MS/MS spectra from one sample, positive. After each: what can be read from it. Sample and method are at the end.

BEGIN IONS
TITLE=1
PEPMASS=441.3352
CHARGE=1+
95.085 31 C7H11+
107.085 22 C8H11+
119.085 28 C9H11+
121.101 23 C9H13+
145.101 18 C11H13+
161.132 16 C12H17+
173.132 18 C13H17+
177.163 29 C13H21+
187.148 73 C14H19+
189.163 23 C14H21+
201.163 28 C15H21+
233.153 100 C15H21O2+
247.168 17 C16H23O2+ loss of C13H22O
441.335 19 precursor
END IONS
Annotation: Ion formula C29H45O3+; adduct and structure open. Likely class: Prenol lipids. Estimated probability 1.00. Retention time: 5.8 min.

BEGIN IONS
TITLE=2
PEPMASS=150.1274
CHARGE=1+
68.050 1 C4H6N+ loss of C6H10
79.054 1 C6H7+ loss of C4H9N
81.070 1 C6H9+ loss of C4H7N
82.973 1
91.054 1 C7H7+ loss of C3H9N
93.070 3 C7H9+ loss of C3H7N
105.070 1 C8H9+ loss of C2H7N
107.085 2 C8H11+ loss of C2H5N
109.076 1
121.088 2 C8H11N+•
121.101 3 C9H13+ loss of CH3N
128.019 1
135.104 2 C9H13N+•
150.127 100 precursor
END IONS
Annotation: Ion formula C10H16N+; adduct and structure open. Estimated probability 1.00. Retention time: 5.8 min.

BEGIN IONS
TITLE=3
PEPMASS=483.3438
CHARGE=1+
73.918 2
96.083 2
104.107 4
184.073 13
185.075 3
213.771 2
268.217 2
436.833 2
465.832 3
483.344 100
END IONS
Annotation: Not annotated. Retention time: 5.8 min.

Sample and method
Sample origin: Rattus
Instrument: Q Exactive
Preparation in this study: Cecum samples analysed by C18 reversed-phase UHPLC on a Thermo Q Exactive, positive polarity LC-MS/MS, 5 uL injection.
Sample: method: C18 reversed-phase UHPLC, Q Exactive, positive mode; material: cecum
Project: SEED - Rat Cecum
Accession: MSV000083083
